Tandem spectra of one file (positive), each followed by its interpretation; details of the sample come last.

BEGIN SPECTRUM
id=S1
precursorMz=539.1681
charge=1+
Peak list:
281.0789 | 1.000 C15H14NaO4+
282.0828 | 0.190
299.0894 | 0.251 C15H16NaO5+
300.0916 | 0.059
END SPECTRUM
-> The ion is C30H28NaO8+. (p = 0.99). It comes off at 349 s.

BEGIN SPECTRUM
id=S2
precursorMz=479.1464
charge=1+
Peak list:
251.0684 | 1.000 C14H12NaO3+
252.0720 | 0.101
269.0784 | 0.266 C14H14NaO4+
END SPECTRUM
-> The ion is C28H24NaO6+. Likely class: Coumarins and derivatives. (p = 0.99). It comes off at 330 s.

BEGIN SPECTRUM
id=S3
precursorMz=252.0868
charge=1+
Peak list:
120.0813 | 0.398 C8H10N+
146.0601 | 0.110 C9H8NO+
188.0699 | 0.142 C11H10NO2+ loss of CH2O2 + H2O
192.0667 | 0.051 C10H10NO3+ loss of C2H4O2
206.0809 | 1.000 C11H12NO3+ loss of CH2O2
207.0842 | 0.195
234.0772 | 0.103 C12H12NO4+ loss of H2O
252.0865 | 0.272 C12H14NO5+ (precursor)
END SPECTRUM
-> The ion is C12H14NO5+. (p = 1.00). It comes off at 134 s.

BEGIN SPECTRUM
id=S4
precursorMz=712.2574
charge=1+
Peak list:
145.0283 | 0.152 C9H5O2+
147.0420 | 0.147
175.0376 | 0.155
177.0556 | 1.000 C10H9O3+
201.0557 | 0.183 C12H9O3+
207.0664 | 0.482 C11H11O4+
325.1066 | 0.216 C19H17O5+
326.1387 | 0.864 C19H20NO4+
327.1424 | 0.129
353.1028 | 0.191 C20H17O6+
355.1163 | 0.593 C20H19O6+
694.2487 | 0.698 C36H40NO13+ loss of H2O
695.2552 | 0.409 C36H41NO13+•
712.2473 | 0.173
END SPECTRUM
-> The ion is C36H42NO14+. (p = 0.93). It comes off at 199 s.

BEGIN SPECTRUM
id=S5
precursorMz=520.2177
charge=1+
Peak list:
119.0491 | 0.031 C8H7O+
121.0647 | 0.117 C8H9O+
147.0444 | 0.036 C9H7O2+
152.1077 | 0.123 C9H14NO+
175.0395 | 0.207 C10H7O3+
207.0652 | 0.661 C11H11O4+
208.0689 | 0.070
219.1012 | 0.048 C13H15O3+
351.1094 | 0.045 C17H19O8+
369.1199 | 0.042 C17H21O9+
520.2177 | 1.000 C26H34NO10+ (precursor)
END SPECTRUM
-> C26H34NO10+; most likely C26H33NO10 as [M+H]+. No structure assigned. Likely class: Cinnamic acids and derivatives. (p = 0.99). It comes off at 148 s.
Structure candidates for C26H33NO10 [M+H]+, most likely first: CNCCc1ccc(OC2OC(COC(=O)C=Cc3cc(OC)c(O)c(OC)c3)C(O)C(O)C2O)cc1 (in silico), p=21%; not listed, p=79%

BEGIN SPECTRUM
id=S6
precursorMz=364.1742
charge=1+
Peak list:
85.0643 | 0.140 C5H9O+
171.0432 | 0.076
175.0419 | 0.203
176.0479 | 0.091
189.0227 | 0.150
227.0703 | 0.397
228.0771 | 0.083
245.0814 | 0.968 C14H13O4+
246.0842 | 0.151
329.1389 | 1.000 C19H21O5+ loss of H2O + NH3
330.1343 | 0.151 C18H20NO5+ loss of CH6O
330.1628 | 0.106
347.1441 | 0.610
348.1549 | 0.091
END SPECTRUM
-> The ion is C19H26NO6+. Likely class: Coumarins and derivatives. (p = 1.00). It comes off at 354 s.

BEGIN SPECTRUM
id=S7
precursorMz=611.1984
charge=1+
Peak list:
85.0293 | 0.184 C4H5O2+
129.0541 | 0.085 C6H9O3+
137.0607 | 0.055 C8H9O2+
147.0664 | 0.105
153.0193 | 0.165 C7H5O4+
177.0562 | 0.190
178.0612 | 0.050
195.0245 | 0.050
207.0603 | 0.050
303.0877 | 1.000 C16H15O6+
304.0947 | 0.205 C16H16O6+•
431.1357 | 0.073 C22H23O9+
449.1502 | 0.093
465.1417 | 0.116 C22H25O11+
END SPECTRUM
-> Formula C28H34O15, ion [M+H]+. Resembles Neohesperidin (COc1ccc(C2CC(=O)c3c(O)cc(OC4OC(CO)C(O)C(O)C4OC4OC(C)C(O)C(O)C4O)cc3O2)cc1O) but not peak for peak; possibly an isomer. Could also be 7-[(2-O-alpha-L-Rhamnopyranosyl-beta-D-glucopyranosyl)oxy]-4',5-dihydroxy-3'-methoxyflavanone (COc1cc(C2CC(=O)c3c(O)cc(OC4OC(CO)C(O)C(O)C4OC4OC(C)C(O)C(O)C4O)cc3O2)ccc1O). Class: Flavonoids. It comes off at 169 s.

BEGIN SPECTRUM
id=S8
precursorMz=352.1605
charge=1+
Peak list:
85.0291 | 0.220 C4H5O2+
86.0950 | 0.193
97.0294 | 0.223 C5H5O2+
105.0186 | 0.599 C3H5O4+
109.0287 | 0.147 C6H5O2+
127.0402 | 0.530
145.0500 | 0.771 C6H9O4+
159.0294 | 0.137 C6H7O5+
189.0398 | 0.142 C7H9O6+
195.0980 | 0.135
231.0505 | 0.665
249.0604 | 1.000 C9H13O8+
299.1107 | 0.132
352.1582 | 0.448 C14H26NO9+ (precursor)
END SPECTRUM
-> C14H26NO9+; most likely C14H22O9 as [M+NH4]+. No structure assigned. (p = 0.95). It comes off at 136 s.
Structure candidates for C14H22O9 [M+NH4]+, most likely first: CC(C)=CCOC1OC(COC(=O)CC(=O)O)C(O)C(O)C1O (in silico), p=8%; C=CC(C)(C)OC1OC(COC(=O)CC(=O)O)C(O)C(O)C1O (in silico), p=3%; not listed, p=89%

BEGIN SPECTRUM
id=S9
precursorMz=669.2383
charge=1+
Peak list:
161.0482 | 0.044
187.0755 | 0.051 C12H11O2+
233.1175 | 0.106 C14H17O3+
249.1119 | 1.000 C14H17O4+
250.1161 | 0.135
251.1283 | 0.197 C14H19O4+
267.1234 | 0.282 C14H19O5+
497.1624 | 0.083
END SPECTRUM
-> C31H41O16+; most likely C31H40O16 as [M+H]+. No structure assigned. Likely class: Lignan glycosides. (p = 0.97). It comes off at 157 s.
Structure candidates for C31H40O16 [M+H]+, most likely first: COc1cc(C2c3c(cc(OC)c(O)c3OC)CC(CO)C2COC2OC(COC(=O)CC(=O)O)C(O)C(O)C2O)cc(OC)c1O (in silico), p=16%; COc1cc(C2c3c(cc(OC)c(O)c3OC)CC(COC3OC(COC(=O)CC(=O)O)C(O)C(O)C3O)C2CO)cc(OC)c1O (in silico), p=4%; not listed, p=80%

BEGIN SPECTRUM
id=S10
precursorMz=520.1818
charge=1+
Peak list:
145.0283 | 0.309 C9H5O2+
149.0629 | 0.045
175.0369 | 0.074
177.0549 | 1.000 C10H9O3+
178.0579 | 0.126
179.0697 | 0.101 C10H11O3+
201.0540 | 0.068 C12H9O3+
325.1119 | 0.059 C12H21O10+
337.1056 | 0.063
355.1215 | 0.085
373.1271 | 0.271 C20H21O7+
374.1335 | 0.059
517.2289 | 0.079
END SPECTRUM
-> The ion is C25H30NO11+. Likely class: Carboxylic acids and derivatives. (p = 0.97). It comes off at 145 s.

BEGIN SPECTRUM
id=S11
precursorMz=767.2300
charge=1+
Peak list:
365.0626 | 0.250 C18H14NaO7+
380.0886 | 0.088
395.0422 | 0.040
395.1096 | 1.000 C20H20NaO7+
396.1144 | 0.194
397.0922 | 0.061 C21H17O8+
END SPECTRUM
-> The ion is C40H40NaO14+. Likely class: Flavonoids. (p = 1.00). It comes off at 341 s.

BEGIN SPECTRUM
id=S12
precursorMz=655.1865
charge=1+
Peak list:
85.0287 | 0.047 C4H5O2+
177.0552 | 0.130 C10H9O3+
325.1093 | 0.069
332.0543 | 0.072
347.0755 | 1.000 C17H15O8+
348.0798 | 0.229
355.1193 | 0.073 C20H19O6+
373.1285 | 0.123 C20H21O7+
509.1284 | 0.191 C23H25O13+
510.1325 | 0.060
END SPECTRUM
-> The ion is C29H35O17+. Likely class: Flavonoids. (p = 1.00). It comes off at 171 s.

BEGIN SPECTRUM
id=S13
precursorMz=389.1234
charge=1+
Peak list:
105.0702 | 0.021 C8H9+
285.0758 | 0.030 C16H13O5+
313.0708 | 0.067 C17H13O6+ loss of C3H8O2
316.0623 | 0.015
328.0955 | 0.025 C18H16O6+•
331.0819 | 0.167 C17H15O7+ loss of C3H6O
332.0834 | 0.023
341.0648 | 0.031 C18H13O7+ loss of C2H8O
356.0873 | 0.093
357.0985 | 0.025 C19H17O7+ loss of CH4O
359.0776 | 0.036 C18H15O8+ loss of C2H6
373.0960 | 0.023
374.1003 | 0.064 C19H18O8+•
389.1235 | 1.000 C20H21O8+ (precursor)
END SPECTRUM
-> Artemetin, COc1ccc(-c2oc3cc(OC)c(OC)c(O)c3c(=O)c2OC)cc1OC or a close isomer (C20H20O8, [M+H]+). Likely class: Flavonoids. (p = 0.98). It comes off at 321 s.
Structure candidates for C20H20O8 [M+H]+, most likely first: Artemetin, COc1ccc(-c2oc3cc(OC)c(OC)c(O)c3c(=O)c2OC)cc1OC, p=21%; not listed, p=79%

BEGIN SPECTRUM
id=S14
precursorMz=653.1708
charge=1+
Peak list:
127.0396 | 0.085 C6H7O3+
145.0502 | 0.045 C6H9O4+
332.0526 | 0.108 C16H12O8+•
347.0767 | 1.000 C17H15O8+
348.0793 | 0.185
653.1727 | 0.080 C29H33O17+ (precursor)
END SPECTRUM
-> Level 3: related to the [M+H]+ ion of Spinacetin 3-gentiobioside, COc1cc(-c2oc3cc(O)c(OC)c(O)c3c(=O)c2OC2OC(COC3OC(CO)C(O)C(O)C3O)C(O)C(O)C2O)ccc1O, with -H2O (-18.0106 Da). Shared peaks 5, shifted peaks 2. Ion formula C29H33O17+. Reads as water lost: an anhydro form, or an in-source dehydration ion of the same compound. The scaffold is a hypothesis. It comes off at 181 s.

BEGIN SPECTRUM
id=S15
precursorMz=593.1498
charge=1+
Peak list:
119.0496 | 0.063 C8H7O+
145.0268 | 0.071
147.0441 | 0.081 C9H7O2+
175.0392 | 0.309 C10H7O3+
177.0545 | 0.584 C10H9O3+
178.0606 | 0.055
207.0654 | 1.000 C11H11O4+
208.0690 | 0.144
337.1074 | 0.042 C20H17O5+
END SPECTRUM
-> C27H29O15+; most likely C27H28O15 as [M+H]+. No structure assigned. Likely class: Organooxygen compounds. (p = 0.97). It comes off at 153 s.

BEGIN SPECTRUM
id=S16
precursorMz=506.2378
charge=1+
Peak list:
161.0596 | 0.418 C10H9O2+
177.0567 | 0.121 C13H7N+•
199.1124 | 0.087 C14H15O+
375.1812 | 0.359 C21H27O6+
376.1892 | 0.123 C21H28O6+•
383.1870 | 0.083 C23H27O5+
409.2055 | 0.129
425.1983 | 0.589 C25H29O6+ loss of CH7NO3
426.2037 | 0.172
427.2150 | 0.124
453.1940 | 0.089
471.2007 | 1.000 C26H31O8+ loss of H2O + NH3
472.2109 | 0.152 C26H32O8+•
489.2162 | 0.127
END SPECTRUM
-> C26H36NO9+; most likely C26H32O9 as [M+NH4]+. No structure assigned. (p = 0.94). It comes off at 165 s.
Structure candidates for C26H32O9 [M+NH4]+, most likely first: Limonoate A-ring-lactone, CC1(C)OC2CC(=O)OCC23C1CC(=O)C1(C)C3CCC(C)(C(O)c2ccoc2)C12OC2C(=O)O, p=7%; CC1(C)OC(=O)CC(O)C2(C)C1CC(=O)C1(C)C2C(O)CC2(C)C(c3ccoc3)OC(=O)C3OC321, p=4%; not listed, p=89%

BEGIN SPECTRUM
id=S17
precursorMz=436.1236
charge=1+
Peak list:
105.0334 | 1.000 C7H5O+
106.0362 | 0.106
107.0408 | 0.050
123.0446 | 0.047 C7H7O2+
197.0154 | 0.064
251.0539 | 0.119
279.0514 | 0.118 C13H11O7+
280.0500 | 0.043
297.0632 | 0.129 C16H11NO5+•
383.0068 | 0.053
383.0761 | 0.438 C20H15O8+ loss of 2 H2O + NH3
384.0706 | 0.055 C19H14NO8+ loss of CH8O2
401.0864 | 0.097 C20H17O9+ loss of H2O + NH3
402.0833 | 0.042 C19H16NO9+ loss of CH6O
END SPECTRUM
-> C20H22NO10+; most likely C20H18O10 as [M+NH4]+. No structure assigned. Likely class: Organooxygen compounds. (p = 0.94). It comes off at 221 s.
Structure candidates for C20H18O10 [M+NH4]+, most likely first: O=C(OC(C(=O)O)C(O)C(O)C(OC(=O)c1ccccc1)C(=O)O)c1ccccc1 (in silico), p=14%; O=C(OC(C(=O)O)C(O)C(OC(=O)c1ccccc1)C(O)C(=O)O)c1ccccc1 (in silico), p=4%; not listed, p=82%

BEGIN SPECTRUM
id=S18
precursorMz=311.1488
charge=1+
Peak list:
93.0711 | 0.169
107.0849 | 0.174 C8H11+
121.1011 | 1.000 C9H13+
127.0381 | 0.118
149.0923 | 0.229
150.0975 | 0.106
167.1053 | 0.099
245.0825 | 0.082
251.0692 | 0.104
288.0687 | 0.080
292.9986 | 0.077
293.1389 | 0.275 C16H21O5+ loss of H2O
309.1329 | 0.082
311.1489 | 0.584 C16H23O6+ (precursor)
END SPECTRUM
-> The ion is C16H23O6+. (p = 0.93). It comes off at 191 s.

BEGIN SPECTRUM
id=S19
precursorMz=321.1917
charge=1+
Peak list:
145.0297 | 0.119
149.0603 | 0.028 C9H9O2+
177.0542 | 0.637 C10H9O3+
248.1284 | 0.064 C14H18NO3+ loss of C2H7N3
265.1548 | 0.027 C14H21N2O3+ loss of C2H4N2
304.1651 | 0.048 C16H22N3O3+ loss of NH3
321.1921 | 1.000 C16H25N4O3+ (precursor)
END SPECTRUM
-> C16H25N4O3+; most likely C16H24N4O3 as [M+H]+. No structure assigned. Likely class: Cinnamic acids and derivatives. (p = 0.95). It comes off at 128 s.
Structure candidates for C16H24N4O3 [M+H]+, most likely first: CN=C(N)NCCCCNC(=O)C=Cc1ccc(O)c(OC)c1 (in silico), p=20%; not listed, p=80%

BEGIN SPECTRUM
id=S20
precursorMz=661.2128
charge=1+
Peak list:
145.0282 | 0.165 C9H5O2+
177.0551 | 1.000 C10H9O3+
178.0587 | 0.110
179.0704 | 0.094 C10H11O3+
201.0554 | 0.052 C12H9O3+
321.0968 | 0.042 C16H17O7+
325.1087 | 0.104 C19H17O5+
337.1064 | 0.084 C20H17O5+
355.1178 | 0.417 C20H19O6+
356.1213 | 0.068
373.1297 | 0.655 C20H21O7+
374.1316 | 0.107
517.1714 | 0.045 C26H29O11+
535.1827 | 0.123 C26H31O12+
END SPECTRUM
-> The ion is C32H37O15+. (p = 0.98). It comes off at 166 s.

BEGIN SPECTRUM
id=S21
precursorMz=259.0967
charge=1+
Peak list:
161.0620 | 0.030
189.0543 | 0.114 C11H9O3+ loss of C4H6O
191.0423 | 0.028
199.0782 | 0.042
201.0552 | 0.072 C12H9O3+ loss of C3H6O
205.0491 | 0.086 C11H9O4+ loss of C4H6
217.0474 | 0.083
226.0628 | 0.037 C14H10O3+•
227.0715 | 0.050 C14H11O3+ loss of CH4O
229.0495 | 0.167 C13H9O4+ loss of C2H6
243.0667 | 0.047 C14H11O4+ loss of CH4
244.0756 | 0.089
245.0778 | 0.026
259.0963 | 1.000 C15H15O4+ (precursor)
END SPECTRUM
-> The ion is C15H15O4+. (p = 1.00). It comes off at 326 s.
Structure candidates for C15H14O4 [M+H]+, most likely first: 5-Methoxyseselin, COc1cc2c(c3oc(=O)ccc13)C=CC(C)(C)O2, p=7%; Luvangetin, COc1c2c(cc3ccc(=O)oc13)C=CC(C)(C)O2, p=5%; Alloxanthoxyletin, COc1cc2oc(=O)ccc2c2c1C=CC(C)(C)O2, p=4%; not listed, p=84%

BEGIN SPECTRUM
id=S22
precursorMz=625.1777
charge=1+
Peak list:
147.0655 | 0.040 C6H11O4+
302.0410 | 0.046
317.0655 | 1.000 C16H13O7+
318.0691 | 0.153
479.1187 | 0.136 C22H23O12+
622.0291 | 0.063
END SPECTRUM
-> isorhamnetin-3-O-rutinoside, C28H32O16, [M+H]+, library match (level 2). SMILES COc1cc(-c2oc3cc(O)cc(O)c3c(=O)c2OC2OC(COC3OC(C)C(O)C(O)C3O)C(O)C(O)C2O)ccc1O The isomer Isorhamnetin 3-O-neohesperidoside (COc1cc(-c2oc3cc(O)cc(O)c3c(=O)c2OC2OC(CO)C(O)C(O)C2OC2OC(C)C(O)C(O)C2O)ccc1O) fits about as well. Compound class: Phenylpropanoids and polyketides / Flavonoids. It comes off at 168 s.

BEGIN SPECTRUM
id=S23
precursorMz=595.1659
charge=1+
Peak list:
207.0655 | 0.113 C11H11O4+
287.0559 | 0.700 C15H11O6+
288.0581 | 0.144
313.0707 | 0.319 C17H13O6+
343.0808 | 0.600 C18H15O7+
367.0822 | 0.229 C20H15O7+
409.0887 | 0.121
427.1056 | 0.162
445.1137 | 0.213 C22H21O10+
449.1090 | 0.344 C21H21O11+
450.1104 | 0.115
463.1227 | 0.912 C22H23O11+
464.1276 | 0.229
595.1664 | 1.000 C27H31O15+ (precursor)
END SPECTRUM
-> The ion is C27H31O15+. (p = 1.00). It comes off at 157 s.

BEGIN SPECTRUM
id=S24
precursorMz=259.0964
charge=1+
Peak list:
167.0300 | 0.013
188.0819 | 0.016
189.0525 | 0.023
205.0420 | 0.023
215.0349 | 0.014 C12H7O4+ loss of C3H8
215.0579 | 0.031
217.0493 | 0.057 C12H9O4+ loss of C3H6
227.0706 | 0.024 C14H11O3+ loss of CH4O
229.0490 | 0.133 C13H9O4+ loss of C2H6
230.0568 | 0.019 C13H10O4+•
231.0654 | 0.021 C13H11O4+ loss of C2H4
243.0519 | 0.041
243.1026 | 0.026
259.0956 | 1.000 C15H15O4+ (precursor)
END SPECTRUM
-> The ion is C15H15O4+. (p = 0.98). It comes off at 224 s.
Structure candidates for C15H14O4 [M+H]+, most likely first: 4-methoxy-8,8-dimethylpyrano[2,3-f]chromen-2-one, COc1cc(=O)oc2c3c(ccc12)OC(C)(C)C=C3, p=8%; 5-Methoxyseselin, COc1cc2c(c3oc(=O)ccc13)C=CC(C)(C)O2, p=7%; Alloxanthoxyletin, COc1cc2oc(=O)ccc2c2c1C=CC(C)(C)O2, p=4%; Xanthoxyletin, COc1c2c(cc3oc(=O)ccc13)OC(C)(C)C=C2, p=3%; not listed, p=78%

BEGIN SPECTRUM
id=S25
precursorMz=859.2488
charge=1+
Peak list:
127.0381 | 0.133
145.0488 | 0.125 C6H9O4+
153.0179 | 0.110 C7H5O4+
177.0538 | 0.141
195.0289 | 0.213 C9H7O5+
303.0865 | 1.000 C16H15O6+
304.0909 | 0.239
345.0967 | 0.187 C18H17O7+
431.1334 | 0.117 C22H23O9+
449.1484 | 0.104
465.1383 | 0.110 C22H25O11+
551.1409 | 0.254 C25H27O14+
552.1431 | 0.095
697.2042 | 0.103
END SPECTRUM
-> C37H47O23+; most likely C37H46O23 as [M+H]+. No structure assigned. Likely class: Flavonoids. (p = 0.92). It comes off at 158 s.

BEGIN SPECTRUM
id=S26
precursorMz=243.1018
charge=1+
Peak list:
117.0689 | 0.055
131.0503 | 0.156 C9H7O+
159.0449 | 0.098 C10H7O2+ loss of C5H8O
161.0558 | 0.063
173.0584 | 0.088
175.0399 | 0.115 C10H7O3+ loss of C5H8
185.0588 | 0.056
187.0392 | 0.188 C11H7O3+ loss of C4H8
187.0786 | 0.065
189.0546 | 0.753 C11H9O3+ loss of C4H6
191.0048 | 0.057
201.0562 | 0.072
201.1174 | 0.055
243.1032 | 1.000 C15H15O3+ (precursor)
END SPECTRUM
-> The ion is C15H15O3+. Likely class: Coumarins and derivatives. (p = 1.00). It comes off at 366 s.
Structure candidates, most likely first: Auraptenol, C=C(C)C(O)Cc1c(OC)ccc2ccc(=O)oc12 as [M+H-H2O]+, p=5%; 8-(2,3-dihydroxypentyl)-7-methoxychromen-2-one, CCC(O)C(O)Cc1c(OC)ccc2ccc(=O)oc12 as [M+H-2H2O]+, p=4%; Meranzin, COc1ccc2ccc(=O)oc2c1CC(O)C(C)(C)O as [M+H-2H2O]+, p=3%; not listed, p=88%

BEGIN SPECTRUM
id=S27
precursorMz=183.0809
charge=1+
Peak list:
77.0372 | 0.077
95.0504 | 0.117
105.0335 | 0.951 C7H5O+ benzoyl
106.0358 | 0.067
113.9636 | 0.061
115.9795 | 0.052
128.9578 | 0.040
141.9603 | 0.055
159.9701 | 0.096
183.0816 | 1.000 C13H11O+ (precursor)
END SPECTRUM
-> Benzophenone, O=C(c1ccccc1)c1ccccc1; C13H10O, [M+H]+. No standard was run. Likely class: Benzene and substituted derivatives. (p = 0.90). It comes off at 338 s.
Structure candidates for C13H10O [M+H]+, most likely first: Benzophenone, O=C(c1ccccc1)c1ccccc1, p=90%; not listed, p=10%

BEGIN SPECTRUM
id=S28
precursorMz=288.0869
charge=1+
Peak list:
216.0663 | 0.048 C12H10NO3+ loss of C3H4O2
230.0457 | 0.068 C12H8NO4+ loss of C3H6O
273.0630 | 0.576 C14H11NO5+•
274.0677 | 0.051
275.0723 | 0.024
288.0870 | 1.000 C15H14NO5+ (precursor)
END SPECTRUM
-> C15H14NO5+; most likely C15H13NO5 as [M+H]+. No structure assigned. (p = 0.99). It comes off at 254 s.

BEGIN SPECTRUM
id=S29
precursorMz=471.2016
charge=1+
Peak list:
95.0137 | 0.030 C5H3O2+
161.0601 | 0.231 C10H9O2+
162.0614 | 0.042
175.1114 | 0.042 C12H15O+
187.0755 | 0.031 C12H11O2+
213.0922 | 0.032 C14H13O2+
339.1942 | 0.030 C22H27O3+
367.1888 | 0.046
407.1883 | 0.034
425.1976 | 0.308 C25H29O6+ loss of CH2O2
426.2018 | 0.092
427.2115 | 0.121 C25H31O6+ loss of CO2
428.2180 | 0.032
471.2010 | 1.000 C26H31O8+ (precursor)
END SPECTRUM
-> Limonin, CC1(C)OC2CC(=O)OCC23C1CC(=O)C1(C)C3CCC2(C)C(c3ccoc3)OC(=O)C3OC321 or a close isomer (C26H30O8, [M+H]+). (p = 0.96). It comes off at 291 s.
Structure candidates for C26H30O8 [M+H]+, most likely first: Limonin, CC1(C)OC2CC(=O)OCC23C1CC(=O)C1(C)C3CCC2(C)C(c3ccoc3)OC(=O)C3OC321, p=49%; not listed, p=51%

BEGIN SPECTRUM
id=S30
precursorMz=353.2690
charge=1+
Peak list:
81.0702 | 0.113 C6H9+
93.0697 | 0.140 C7H9+
95.0870 | 0.173
109.1008 | 0.230 C8H13+
131.0854 | 0.147 C10H11+
135.1183 | 0.170
159.0107 | 0.110
159.0598 | 0.113
243.2025 | 0.130
261.2221 | 1.000 C18H29O+ loss of C3H8O3
262.2227 | 0.220
291.1653 | 0.133
335.2625 | 0.147
353.2704 | 0.640 C21H37O4+ (precursor)
END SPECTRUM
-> The ion is C21H37O4+. (p = 0.99). It comes off at 374 s.

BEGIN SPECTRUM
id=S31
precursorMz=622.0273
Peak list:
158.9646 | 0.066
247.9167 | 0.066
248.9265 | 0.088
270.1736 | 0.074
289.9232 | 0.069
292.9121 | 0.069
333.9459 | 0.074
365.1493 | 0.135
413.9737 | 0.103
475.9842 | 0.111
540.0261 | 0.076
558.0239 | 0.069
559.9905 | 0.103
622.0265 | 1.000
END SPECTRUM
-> Not annotated. It comes off at 299 s.

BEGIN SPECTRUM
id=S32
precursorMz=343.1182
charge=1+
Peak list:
193.0119 | 0.030
281.0817 | 0.042 C17H13O4+ loss of C2H6O2
282.0891 | 0.122 C17H14O4+•
285.0804 | 0.117
297.0768 | 0.030 C17H13O5+ loss of C2H6O
299.0911 | 0.157 C17H15O5+ loss of C2H4O
309.0727 | 0.048
310.0805 | 0.061
311.0583 | 0.046
311.0957 | 0.037
313.0700 | 0.258 C17H13O6+ loss of C2H6
327.0867 | 0.071 C18H15O6+ loss of CH4
328.0948 | 0.069 C18H16O6+•
343.1182 | 1.000 C19H19O6+ (precursor)
END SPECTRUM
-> Scutellarein tetramethyl ether, COc1ccc(-c2cc(=O)c3c(OC)c(OC)c(OC)cc3o2)cc1 or a close isomer (C19H18O6, [M+H]+). Likely class: Flavonoids. (p = 0.96). It comes off at 320 s.
Structure candidates for C19H18O6 [M+H]+, most likely first: Scutellarein tetramethyl ether, COc1ccc(-c2cc(=O)c3c(OC)c(OC)c(OC)cc3o2)cc1, p=39%; 2-(4-hydroxy-3-methylphenyl)-5,6,7-trimethoxychromen-4-one, COc1cc2oc(-c3ccc(O)c(C)c3)cc(=O)c2c(OC)c1OC, p=3%; not listed, p=58%

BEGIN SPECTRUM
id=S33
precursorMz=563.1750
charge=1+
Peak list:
147.0431 | 0.063
147.0647 | 0.045 C6H11O4+
175.0388 | 0.194 C10H7O3+
177.0543 | 0.064 C10H9O3+
207.0653 | 1.000 C11H11O4+
208.0670 | 0.099
257.0786 | 0.057
337.1075 | 0.075 C20H17O5+
338.1065 | 0.053
351.1058 | 0.062
352.1110 | 0.043
359.2220 | 0.054
369.1201 | 0.210 C17H21O9+
370.1172 | 0.047
END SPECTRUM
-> C27H31O13+; most likely C27H30O13 as [M+H]+. No structure assigned. (p = 0.95). It comes off at 205 s.

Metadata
Source: Citrus sinensis
Mass spectrometer: maXis 4G
Preparation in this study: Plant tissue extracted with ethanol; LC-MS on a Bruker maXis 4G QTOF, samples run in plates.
Strain: Valencia
Genotype: rootstock: Swingle
Hlb disease rating: 4
Material: Budwood
Health: Sick
Dataset: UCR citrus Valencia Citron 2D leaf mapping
